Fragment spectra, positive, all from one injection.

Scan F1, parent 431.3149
1) 119.0867:49
2) 123.0785:39
3) 135.1153:46 C10H15+
4) 145.1021:118
5) 147.1112:74
6) 157.1011:54
7) 159.1130:41
8) 171.1154:79 C13H15+
9) 173.1331:45
10) 175.1424:34
11) 199.1469:61 C15H19+
12) 211.1508:42
13) 213.1587:66
14) 215.1804:55
15) 225.1472:38
16) 227.1783:80 C17H23+
17) 229.1947:54 C17H25+
18) 239.1767:31
19) 255.2172:55
20) 257.1782:34
21) 285.1550:32
22) 299.2038:39
23) 304.3238:31
24) 305.2179:42
25) 331.2331:49
26) 395.2963:128
27) 411.3067:31
28) 413.3025:1000 C27H41O3+ (loss of H2O)
29) 414.3099:225 C27H42O3+•
30) 415.3108:85
31) 431.3134:590 C27H43O4+ (precursor)
What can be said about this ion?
Ion formula C27H43O4+; adduct and structure open. Observed at 6.9 min.

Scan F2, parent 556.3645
1) 105.0720:19 C5H13S+
2) 122.0247:46
3) 123.0268:24 C3H7O5+
4) 135.1147:31 C10H15+
5) 159.1144:34 C12H15+
6) 171.1158:42 C13H15+
7) 173.1294:25
8) 185.1332:21 C11H21S+
9) 199.1513:37
10) 213.1612:31 C16H21+
11) 215.1812:25 C13H27S+
12) 227.1782:25 C17H23+
13) 253.1933:176 C19H25+
14) 254.1957:41
15) 255.2115:28 C16H31S+
16) 268.2160:25
17) 271.2084:39 C16H31OS+
18) 273.2179:30 C19H29O+
19) 281.2229:28 C21H29+
20) 282.2311:31 C21H30+•
21) 283.2425:23 C18H35S+
22) 295.2365:30
23) 299.1481:25
24) 381.3131:253
25) 382.3130:52 C23H44NOS+ (loss of C7H10O5)
26) 399.3226:60
27) 502.3337:187 C30H48NO3S+ (loss of 3 H2O)
28) 503.3346:64
29) 504.3167:22
30) 520.3426:121 C30H50NO4S+ (loss of 2 H2O)
31) 521.3491:22
32) 522.3458:24
33) 535.3124:24
34) 538.3574:79
35) 554.2549:35
36) 556.3661:1000 C30H54NO6S+ (precursor)
What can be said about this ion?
C30H54NO6S+; most likely C30H53NO6S as [M+H]+. No structure assigned. Likely class: Steroids and steroid derivatives. Observed at 6.2 min.

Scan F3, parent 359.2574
1) 85.0284:368 C4H5O2+
2) 93.0700:68 C7H9+
3) 138.0345:53
4) 143.0834:59 C11H11+
5) 145.1011:101
6) 154.9598:73
7) 159.1159:249 C12H15+
8) 163.1126:62
9) 166.0553:53
10) 168.9376:68
11) 173.1321:51 C13H17+ (loss of C10H18O3)
12) 185.1328:114
13) 187.1456:49 C14H19+ (loss of C9H16O3)
14) 213.1577:145
15) 239.1790:99 C18H23+ (loss of C5H12O3)
16) 240.1046:117
17) 245.1538:62
18) 246.0983:60
19) 247.1206:84
20) 254.2022:51
21) 267.1681:51
22) 283.1865:57
23) 289.1309:71
24) 291.1194:55
25) 302.1804:59
26) 306.1024:88
27) 311.0693:55
28) 323.2325:71 C23H31O+ (loss of 2 H2O)
29) 325.2308:68
30) 329.0653:53
31) 329.1015:84
32) 341.2446:1000 C23H33O2+ (loss of H2O)
33) 342.2439:101
34) 350.1225:51
35) 357.1926:51
36) 359.2577:238 C23H35O3+ (precursor)
Annotation?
Ion formula C23H35O3+; adduct and structure open. Likely class: Steroids and steroid derivatives. Observed at 6.3 min.
Structure candidates for C23H38O5 [M+H-2H2O]+, most likely first: Norcholic acid, CC(CC(=O)O)C1CCC2C3C(O)CC4CC(O)CCC4(C)C3CC(O)C12C (15%) | other (85%)

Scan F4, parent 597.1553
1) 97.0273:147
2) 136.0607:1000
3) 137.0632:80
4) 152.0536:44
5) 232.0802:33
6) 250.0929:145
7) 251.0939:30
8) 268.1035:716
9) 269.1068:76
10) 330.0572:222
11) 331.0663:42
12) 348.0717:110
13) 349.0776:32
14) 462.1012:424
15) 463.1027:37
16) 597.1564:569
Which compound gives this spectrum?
Not annotated. Observed at 3.2 min.

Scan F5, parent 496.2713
1) 95.0834:30
2) 119.0854:22 C9H11+
3) 126.0211:473 C2H8NO3S+
4) 133.0985:31
5) 135.1161:33 C10H15+
6) 147.1143:38
7) 157.0985:22
8) 159.1157:47 C12H15+
9) 169.1008:30 C13H13+
10) 171.1145:37 C13H15+
11) 177.1259:34 C12H17O+
12) 183.1154:24 C14H15+
13) 187.1077:27
14) 189.1246:34 C13H17O+
15) 199.0211:23 C8H7O6+
16) 208.0627:30 C7H14NO4S+
17) 211.1474:26 C16H19+
18) 224.1478:31 C9H22NO5+
19) 241.1589:37 C14H25OS+
20) 251.1802:24 C16H27S+
21) 307.2351:25
22) 317.2260:40 C21H33S+ (loss of C5H9NO6)
23) 321.1208:29
24) 325.2520:26
25) 335.2365:103 C21H35OS+ (loss of C5H7NO5)
26) 336.2352:25 C16H34NO6+ (loss of C10H8S)
27) 353.2462:83
28) 354.2545:50
29) 371.2550:100 C24H35O3+ (loss of C2H7NO3S)
30) 432.2202:23
31) 460.2494:118 C26H38NO4S+ (loss of 2 H2O)
32) 462.2710:33
33) 478.2613:242 C26H40NO5S+ (loss of H2O)
34) 479.2597:37
35) 480.2655:37
36) 496.2721:1000 C26H42NO6S+ (precursor)
What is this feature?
Ion formula C26H42NO6S+; adduct and structure open. Likely class: Steroids and steroid derivatives. Observed at 5.5 min.

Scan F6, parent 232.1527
1) 85.0271:312 C4H5O2+ (loss of C7H17NO2)
2) 110.0649:13
3) 113.9618:11
4) 130.9551:13
5) 143.0096:11
6) 144.0979:59
7) 144.9557:19
8) 146.9795:16
9) 150.9687:11
10) 155.9729:13
11) 158.9335:14
12) 162.9697:27
13) 173.0806:195
14) 190.9785:14
15) 203.0844:11
16) 205.9110:12
17) 209.0665:10
18) 232.1522:1000 C11H22NO4+ (precursor)
Which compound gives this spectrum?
Ion formula C11H22NO4+; adduct and structure open. Likely class: Fatty Acyls. Observed at 2.3 min.

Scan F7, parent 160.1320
1) 86.0948:691 C5H12N+ (loss of C3H6O2)
2) 87.0992:64
3) 98.9735:131
4) 116.9872:35
5) 134.9939:25
6) 160.1318:1000 C8H18NO2+ (precursor)
What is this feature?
Ion formula C8H18NO2+; adduct and structure open. Observed at 3.7 min.

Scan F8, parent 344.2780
1) 85.0267:419 C4H5O2+
2) 140.9833:24
3) 181.0194:22
4) 193.0725:32
5) 207.0979:38
6) 216.1166:24
7) 217.0295:21
8) 220.9713:24
9) 221.1099:23
10) 227.1130:23
11) 228.0258:22
12) 232.0137:24
13) 239.0159:40
14) 241.1020:61
15) 243.1228:42
16) 250.7870:27
17) 253.1165:38
18) 253.1986:24
19) 258.8158:23
20) 264.1219:25
21) 264.8701:22
22) 279.2076:40
23) 282.1322:82
24) 285.1581:23
25) 285.2026:125 C16H29O4+ (loss of C3H9N)
26) 286.2041:40
27) 293.1122:24
28) 296.9489:39
29) 300.1063:38
30) 302.0121:22
31) 305.8806:22
32) 308.0736:28
33) 309.1494:30
34) 309.1850:21
35) 320.7563:30
36) 344.2790:1000 C19H38NO4+ (precursor)
What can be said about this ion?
Ion formula C19H38NO4+; adduct and structure open. Likely class: Fatty Acyls. Observed at 7.2 min.

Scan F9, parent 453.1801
1) 84.0786:94
2) 86.0594:82 C4H8NO+
3) 86.0957:511 C5H12N+
4) 87.0532:162
5) 96.0440:90 C5H6NO+
6) 98.0526:133
7) 104.0508:376 C4H10NS+
8) 120.0792:312 C8H10N+
9) 136.0724:94
10) 143.1177:88 C7H15N2O+
11) 146.0609:396
12) 166.0854:142 C9H12NO2+
13) 167.0841:166
14) 172.0717:105
15) 174.0587:448
16) 175.0859:234 C10H11N2O+
17) 182.0589:111
18) 200.0707:308
19) 205.0945:82 C11H13N2O2+
20) 221.0920:388 C8H17N2O3S+
21) 225.0923:111 C12H17O2S+
22) 246.0748:234
23) 255.1131:154 C12H19N2O2S+ (loss of C8H10N2O4)
24) 263.1029:111
25) 280.1272:1000 C13H18N3O4+ (loss of C7H11NO2S)
26) 288.1018:554 C16H18NO2S+ (loss of C4H11N3O4)
27) 289.1006:109
28) 299.1375:166
29) 314.1511:82 C14H24N3O3S+ (loss of C6H5NO3)
30) 320.0031:82
31) 373.0424:154
32) 391.3390:129
33) 408.1751:125
34) 436.1505:214 C20H26N3O6S+ (loss of NH3)
35) 437.1523:119
36) 453.1834:351
Best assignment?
C20H29N4O6S+; most likely C20H28N4O6S as [M+H]+. No structure assigned. Observed at 4.7 min.
Structure candidates for C20H28N4O6S [M+H]+, most likely first: CSCCC(NC(C)=O)C(=O)NC(CC(N)=O)C(=O)NC(Cc1ccccc1)C(=O)O (in silico) (22%) | other (78%)

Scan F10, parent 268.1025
1) 86.0956:69
2) 109.0966:59
3) 112.0535:59
4) 117.0683:108
5) 119.0327:98 C4H7O4+ (loss of C6H7N5)
6) 120.0442:216 C7H6NO+ (loss of C3H8N4O3)
7) 125.9963:85
8) 129.0983:69
9) 132.0069:59
10) 132.9612:88
11) 136.0605:1000 C5H6N5+ (loss of C5H8O4)
12) 137.0396:62
13) 137.1322:82
14) 138.0482:72
15) 152.0582:65
16) 163.9691:72
17) 165.9828:56
18) 168.9450:69
19) 177.9920:118
20) 178.9844:65
21) 184.9355:69
22) 186.0756:72
23) 187.0702:157 C7H11N2O4+ (loss of C3H3N3)
24) 188.0182:52
25) 189.9913:59
26) 194.9512:69
27) 205.0554:78
28) 207.0477:62
29) 210.0600:108 C7H8N5O3+ (loss of C3H6O)
30) 214.9290:91
31) 215.9741:82
32) 219.1262:52
33) 220.9844:124
34) 228.9933:69
35) 233.2263:101
36) 268.1034:265 C10H14N5O4+ (precursor)
Best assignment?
Ion formula C10H14N5O4+; adduct and structure open. Observed at 1.6 min.

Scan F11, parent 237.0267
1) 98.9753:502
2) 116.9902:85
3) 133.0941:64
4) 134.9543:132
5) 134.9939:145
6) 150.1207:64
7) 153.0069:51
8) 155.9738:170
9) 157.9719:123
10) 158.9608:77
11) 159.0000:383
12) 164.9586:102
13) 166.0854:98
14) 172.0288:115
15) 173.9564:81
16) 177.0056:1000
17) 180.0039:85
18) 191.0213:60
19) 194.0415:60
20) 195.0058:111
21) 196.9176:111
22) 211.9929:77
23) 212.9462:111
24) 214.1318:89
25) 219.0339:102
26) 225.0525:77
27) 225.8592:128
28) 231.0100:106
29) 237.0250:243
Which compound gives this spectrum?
Not annotated. Observed at 2.6 min.

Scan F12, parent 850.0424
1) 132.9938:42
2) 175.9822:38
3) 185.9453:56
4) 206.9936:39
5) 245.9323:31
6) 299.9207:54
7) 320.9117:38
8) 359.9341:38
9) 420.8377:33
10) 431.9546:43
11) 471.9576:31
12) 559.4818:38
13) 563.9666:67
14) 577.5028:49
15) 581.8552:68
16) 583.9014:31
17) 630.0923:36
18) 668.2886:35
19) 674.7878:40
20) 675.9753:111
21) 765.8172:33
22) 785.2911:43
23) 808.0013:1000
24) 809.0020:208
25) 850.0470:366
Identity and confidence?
No confident match or formula. Observed at 2.1 min.

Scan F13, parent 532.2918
1) 86.0940:171
2) 110.0675:88
3) 120.0770:72
4) 126.0199:223 C2H8NO3S+
5) 129.0967:72
6) 131.0873:78 C7H15S+
7) 159.1132:111
8) 161.1325:135
9) 171.1194:93 C10H19S+
10) 172.1169:76
11) 175.1154:81
12) 187.1055:102
13) 187.1481:135
14) 201.1173:72
15) 224.0564:125 C7H14NO5S+
16) 226.1122:99
17) 227.1774:127 C17H23+
18) 242.1812:76
19) 288.1196:70 C16H18NO4+
20) 336.2400:148 C24H32O+•
21) 338.1434:86
22) 353.2473:96 C21H37O2S+ (loss of C5H9NO6)
23) 354.2449:85
24) 370.1682:73
25) 391.2037:80
26) 460.2507:138 C26H38NO4S+ (loss of H8O4)
27) 478.2616:418
28) 479.2703:221
29) 492.2043:72
30) 494.2512:166
31) 496.2707:1000 C26H42NO6S+ (loss of 2 H2O)
32) 497.2748:130
33) 498.2659:151
34) 502.2431:89 C24H40NO8S+ (loss of C2H6)
35) 514.2747:99
36) 521.1109:70
Which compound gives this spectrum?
C26H46NO8S+; most likely C26H45NO8S as [M+H]+. No structure assigned. Observed at 5.0 min.
Structure candidates for C26H45NO8S [M+H]+, most likely first: CC(CC(O)C(=O)NCCS(=O)(=O)O)C1CC(O)C2C3C(O)CC4CC(O)CCC4(C)C3CCC12C (15%) | CC(CC(O)C(=O)NCCS(=O)(=O)O)C1CCC2C3C(O)C(O)C4CC(O)CCC4(C)C3CCC12C (in silico) (6%) | CC12CCC(O)CC1CC(O)C1C2CCC2(C)C(C(CO)CC(O)C(=O)NCCS(=O)(=O)O)CCC12 (in silico) (3%) | other (76%)

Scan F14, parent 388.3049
1) 85.0278:231 C4H5O2+
2) 86.0265:16
3) 93.0696:23 C7H9+
4) 95.0869:15
5) 103.0379:19 C4H7O3+
6) 113.9595:14
7) 121.0975:15
8) 132.9815:17
9) 139.0846:13
10) 140.1105:13
11) 144.1002:41 C7H14NO2+
12) 145.0458:51
13) 172.9123:26
14) 191.1563:20
15) 191.1778:17 C14H23+ (loss of C7H19NO5)
16) 194.9457:21
17) 206.1287:10
18) 221.1047:12
19) 293.1704:14
20) 297.1400:21
21) 301.9596:20
22) 308.9509:18
23) 311.2139:18
24) 330.2383:22
25) 341.1945:11
26) 341.2235:23
27) 345.2387:16
28) 345.6657:27
29) 353.2763:27
30) 358.1389:20
31) 364.0865:21
32) 371.1841:11
33) 371.2149:11
34) 372.2918:11
35) 385.3173:13
36) 388.3038:1000 C21H42NO5+ (precursor)
What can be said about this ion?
acylcarnitine; CAR 14:0;O; C21H41NO5; [M+H]+. Observed at 7.1 min.

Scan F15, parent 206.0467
1) 86.0050:80 C3H4NS+ (loss of C4H8O4)
2) 86.9889:105 C3H3OS+ (loss of C4H9NO3)
3) 102.0576:52
4) 105.0032:23
5) 118.0654:30
6) 119.9764:25
7) 128.9865:25
8) 129.0004:34 C5H5O2S+ (loss of C2H7NO2)
9) 132.0100:719 C4H6NO2S+ (loss of C3H6O2)
10) 133.0121:36
11) 134.0020:29
12) 147.0125:32
13) 155.0728:22
14) 160.0397:600
15) 161.0454:29
16) 165.0182:47
17) 177.0091:43
18) 183.0200:76
19) 188.1052:30
20) 189.0645:23
21) 206.0469:1000 C7H12NO4S+ (precursor)
Best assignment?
C7H12NO4S+; most likely C7H11NO4S as [M+H]+. No structure assigned. Likely class: Carboxylic acids and derivatives. Observed at 3.5 min.
Structure candidates for C7H11NO4S [M+H]+, most likely first: 2-ethoxycarbonyl-1,3-thiazolidine-4-carboxylic acid, CCOC(=O)C1NC(C(=O)O)CS1 (18%) | CC(C(=O)O)C1NC(C(=O)O)CS1 (in silico) (9%) | other (73%)

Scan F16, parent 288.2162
1) 85.0277:476 C4H5O2+
2) 127.1069:25
3) 163.9692:34
4) 174.0236:27
5) 175.0907:39
6) 177.0757:26
7) 198.1119:25
8) 201.0228:30
9) 214.9818:27
10) 221.0265:21
11) 223.1319:22
12) 228.1914:35
13) 229.0469:35
14) 229.1414:92 C12H21O4+ (loss of C3H9N)
15) 230.1540:22
16) 244.2545:39
17) 253.1993:33
18) 270.1387:56
19) 288.2151:1000 C15H30NO4+ (precursor)
Identity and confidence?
Ion formula C15H30NO4+; adduct and structure open. Observed at 5.4 min.

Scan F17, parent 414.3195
1) 81.0726:7
2) 85.0271:132 C4H5O2+
3) 86.0280:9
4) 95.0828:6
5) 97.0994:12 C7H13+
6) 103.0337:9
7) 109.1020:6
8) 135.1167:10 C10H15+
9) 136.0504:8
10) 137.1320:8 C10H17+
11) 141.0860:7
12) 144.1020:12
13) 145.0492:34 C6H9O4+
14) 162.1104:8 C7H16NO3+
15) 172.0757:7
16) 202.1633:6
17) 204.1174:7
18) 211.0868:7
19) 211.1431:8
20) 211.2068:8
21) 214.1167:6
22) 217.1929:9 C16H25+ (loss of C7H19NO5)
23) 249.1870:6
24) 299.1370:18
25) 321.0898:10
26) 321.2231:9
27) 342.7665:8
28) 348.0587:9
29) 348.1453:6
30) 361.3519:7
31) 371.2394:7
32) 371.7631:10
33) 392.1587:12
34) 393.1066:8
35) 412.3049:29
36) 414.3197:1000 C23H44NO5+ (precursor)
Best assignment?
Fragments are those of a acylcarnitine. Mass fits CAR 16:1;O, C23H43NO5, as [M+H]+. Observed at 7.4 min.

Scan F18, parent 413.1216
1) 84.0424:30
2) 84.0801:33
3) 91.0569:38
4) 97.0281:51 C5H5O2+
5) 98.0289:32
6) 112.0489:64 C4H6N3O+
7) 120.9943:40 C3H5O3S+
8) 129.1010:71 C6H13N2O+
9) 130.0478:107 C5H8NO3+
10) 133.0617:30
11) 136.0598:1000
12) 162.0195:89
13) 164.0352:32
14) 187.1031:41
15) 200.0358:43 C8H10NO3S+
16) 215.1258:43
17) 242.0455:70 C10H12NO4S+ (loss of C5H9N5O2)
18) 260.0573:65
19) 318.8270:31
20) 376.2628:35
21) 411.2277:61
22) 413.1248:320 C15H21N6O6S+ (precursor)
Annotation?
C15H21N6O6S+; most likely C15H20N6O6S as [M+H]+. No structure assigned. Likely class: 5'-deoxyribonucleosides. Observed at 3.1 min.
Structure candidates for C15H20N6O6S [M+H]+, most likely first: CC(=O)NC(CSCC1OC(n2cnc3c(N)ncnc32)C(O)C1O)C(=O)O (in silico) (22%) | other (78%)

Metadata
Species: Mus musculus
Acquired on: Bruker impact HD (Q-TOF)
Preparation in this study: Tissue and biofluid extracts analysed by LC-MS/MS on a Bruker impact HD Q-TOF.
Time: embryonic day 17.5
Study: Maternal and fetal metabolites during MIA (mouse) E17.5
